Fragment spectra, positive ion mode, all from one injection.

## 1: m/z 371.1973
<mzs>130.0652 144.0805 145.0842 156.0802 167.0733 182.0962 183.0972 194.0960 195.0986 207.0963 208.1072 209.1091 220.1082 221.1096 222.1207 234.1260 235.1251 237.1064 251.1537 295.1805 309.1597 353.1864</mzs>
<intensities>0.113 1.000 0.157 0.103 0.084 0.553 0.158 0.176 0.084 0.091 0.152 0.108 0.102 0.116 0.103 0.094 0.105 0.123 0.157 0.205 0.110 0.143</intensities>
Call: Neutral formula C21H26N2O4 ([M+H]+); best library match Splendoline, SMILES CC1OCC2C3CC4(O)N(CCC45c4ccccc4N(C(=O)CO)C25)CC13. Class: Alkaloids and derivatives > Strychnos alkaloids.
Fragment ions: m/z 353.1864 C21H25N2O3+; m/z 309.1597 C19H21N2O2+; m/z 295.1805 C19H23N2O+; m/z 251.1537 C17H19N2+; m/z 234.1260 C17H16N+; m/z 209.1091 C14H13N2+; m/z 194.0960 C14H12N+; m/z 182.0962 C13H12N+; m/z 156.0802 C11H10N+; m/z 144.0805 C10H10N+; m/z 130.0652 C9H8N+

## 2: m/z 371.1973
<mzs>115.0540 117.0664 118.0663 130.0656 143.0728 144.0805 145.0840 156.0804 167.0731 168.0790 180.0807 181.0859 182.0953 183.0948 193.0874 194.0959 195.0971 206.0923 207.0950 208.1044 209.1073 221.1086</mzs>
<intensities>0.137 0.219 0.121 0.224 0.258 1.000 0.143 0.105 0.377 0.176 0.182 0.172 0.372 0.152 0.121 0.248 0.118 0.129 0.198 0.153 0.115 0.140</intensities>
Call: Neutral formula C21H26N2O4 ([M+H]+); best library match Splendoline, SMILES CC1OCC2C3CC4(O)N(CCC45c4ccccc4N(C(=O)CO)C25)CC13.
Fragment ions: m/z 221.1086 C15H13N2+; m/z 209.1073 C14H13N2+; m/z 194.0959 C14H12N+; m/z 193.0874 C11H13O3+; m/z 182.0953 C13H12N+; m/z 181.0859 C10H13O3+; m/z 180.0807 C13H10N+; m/z 156.0804 C11H10N+; m/z 144.0805 C10H10N+; m/z 130.0656 C9H8N+; m/z 118.0663 C8H8N+; m/z 117.0664 C4H9N2O2+; m/z 115.0540 C9H7+

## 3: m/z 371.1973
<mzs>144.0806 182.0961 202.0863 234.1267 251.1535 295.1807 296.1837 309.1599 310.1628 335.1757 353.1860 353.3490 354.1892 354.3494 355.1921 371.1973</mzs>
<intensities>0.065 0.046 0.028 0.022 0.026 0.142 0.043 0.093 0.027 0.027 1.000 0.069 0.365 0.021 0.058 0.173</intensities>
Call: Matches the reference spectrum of Splendoline. Formula C21H26N2O4, ion [M+H]+, structure CC1OCC2C3CC4(O)N(CCC45c4ccccc4N(C(=O)CO)C25)CC13.
Fragment ions: m/z 371.1973 C21H27N2O4+ precursor; m/z 353.1860 C21H25N2O3+; m/z 335.1757 C21H23N2O2+; m/z 309.1599 C19H21N2O2+; m/z 295.1807 C19H23N2O+; m/z 251.1535 C17H19N2+; m/z 234.1267 C17H16N+; m/z 202.0863 C12H12NO2+; m/z 182.0961 C13H12N+; m/z 144.0806 C10H10N+

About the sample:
Material: pure compound standard: Splendoline
Extract: methanol
Method: LC-ESI-QTOF positive mode, C18, MS/MS 30/50/70 eV
Run type: standard
Study: MetaboLights MTBLS142 - GNPS Collected tandem mass spectrometry data on monoterpene indole alkaloids from natural product chemistry research
